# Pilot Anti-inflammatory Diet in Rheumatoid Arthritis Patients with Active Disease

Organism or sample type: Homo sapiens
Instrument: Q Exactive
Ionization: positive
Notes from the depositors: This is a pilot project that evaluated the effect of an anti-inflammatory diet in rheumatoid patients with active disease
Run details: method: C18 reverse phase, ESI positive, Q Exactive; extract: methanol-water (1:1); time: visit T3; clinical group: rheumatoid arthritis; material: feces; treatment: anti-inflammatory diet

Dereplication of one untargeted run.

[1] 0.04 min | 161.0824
68.050; 314 (C4H6N+ loss of C4H3N3) / 92.050; 109 (C6H6N+ loss of C2H3N3) / 93.045; 555 (C5H5N2+ loss of C3H4N2) / 95.061; 174 (C5H7N2+ loss of C3H2N2) / 96.045; 219 / 119.061; 184 (C7H7N2+ loss of CH2N2) / 120.056; 703 (C6H6N3+ loss of C2H3N) / 121.064; 251 (C6H7N3+•) / 134.071; 173 (C7H8N3+ loss of HCN) / 161.082; 1000 (C8H9N4+ precursor)
ID: Composition C8H9N4+; not identified further.

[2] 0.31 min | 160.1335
55.055; 97 (C4H7+) / 59.050; 18 / 60.081; 311 (C3H10N+) / 83.050; 59 (C5H7O+ loss of C3H11NO) / 101.060; 466 (C5H9O2+ loss of C3H9N) / 160.133; 1000 (C8H18NO2+ precursor)
ID: Composition C8H18NO2+; not identified further.

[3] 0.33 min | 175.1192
60.056; 710 / 70.066; 1000 (C4H8N+) / 72.081; 74 (C4H10N+) / 112.087; 97 (C5H10N3+ loss of CH5NO2) / 116.071; 658 (C5H10NO2+ loss of CH5N3) / 130.098; 243 (C5H12N3O+ loss of CH3NO) / 157.108; 50 (C6H13N4O+ loss of H2O) / 158.093; 223 (C6H12N3O2+ loss of NH3) / 170.990; 50 / 175.119; 858 (C6H15N4O2+ precursor)
ID: Putatively Arginine (C6H14N4O2, [M+H]+): C(=N)(N)NCCCC(N)C(=O)O

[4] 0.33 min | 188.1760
72.082; 1000 (C4H10N+) / 100.076; 844 (C5H10NO+ loss of C4H12N2) / 114.092; 202 (C6H12NO+ loss of C3H10N2) / 117.103; 134 (C5H13N2O+ loss of C4H9N) / 128.071; 135 / 142.069; 399 / 142.086; 379 / 171.149; 588 (C9H19N2O+ loss of NH3) / 184.013; 403 / 188.176; 584 (C9H22N3O+ precursor)
ID: Formula C9H21N3O, ion [M+H]+. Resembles N1-Acetylspermidine (CC(=O)NCCCNCCCCN) but not peak for peak; possibly an isomer.

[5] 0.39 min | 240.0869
55.055; 93 (C4H7+) / 60.082; 176 (C3H10N+) / 101.060; 207 (C5H9O2+) / 123.068; 81 / 139.039; 116 (C7H7O3+) / 140.034; 1000 (C6H6NO3+) / 150.055; 228 (C8H8NO2+ loss of C3H6O3) / 181.049; 86 / 194.081; 598 (C10H12NO3+ loss of CH2O2) / 240.087; 905 (C11H14NO5+ precursor)
ID: Ion C11H14NO5+, likely [M+H]+ of C11H13NO5; structure open.

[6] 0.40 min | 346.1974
72.081; 73 (C4H10N+) / 84.082; 48 (C5H10N+) / 112.040; 48 (C5H6NO2+) / 116.071; 44 (C5H10NO2+) / 136.062; 107 / 140.071; 150 (C7H10NO2+) / 158.081; 840 (C7H12NO3+) / 246.182; 46 (C11H24N3O3+) / 328.187; 91 (C15H26N3O5+ loss of H2O) / 346.198; 1000 (C15H28N3O6+ precursor)
ID: Ion C15H28N3O6+, likely [M+H]+ of C15H27N3O6; structure open.
Ranked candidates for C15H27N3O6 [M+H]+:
- O=C(O)CCC(=O)NCCCCNCCCNC(=O)CCC(=O)O (in silico) 0.14
- CC(=O)NC(CCCCNCCCNC(=O)CCC(=O)O)C(=O)O (in silico) 0.03
- none of these 0.83

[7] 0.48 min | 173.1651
71.050; 66 (C4H7O+) / 86.097; 1000 (C5H12N+ loss of C4H9NO) / 87.056; 77 (C3H7N2O+ loss of C6H14) / 100.076; 109 (C5H10NO+ loss of C4H11N) / 103.123; 62 (C5H15N2+ loss of C4H6O) / 114.092; 247 (C6H12NO+ loss of C3H9N) / 128.107; 84 (C7H14NO+ loss of C2H7N) / 131.118; 132 (C6H15N2O+ loss of C3H6) / 156.139; 385 (C9H18NO+ loss of NH3) / 173.165; 467 (C9H21N2O+ precursor)
ID: Ion C9H21N2O+, likely [M+H]+ of C9H20N2O; structure open.

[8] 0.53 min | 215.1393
56.050; 56 / 70.066; 416 (C4H8N+) / 72.082; 575 (C4H10N+) / 74.061; 124 (C3H8NO+) / 84.045; 88 (C4H6NO+) / 86.097; 392 (C5H12N+) / 101.071; 115 / 116.071; 1000 (C5H10NO2+ loss of C5H9NO) / 187.144; 200 / 215.140; 243 (C10H19N2O3+ precursor)
ID: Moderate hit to Valylproline, CC(C)C(N)C(=O)N1CCCC1C(=O)O; C10H18N2O3 as [M+H]+. The formula is firmer than the structure.
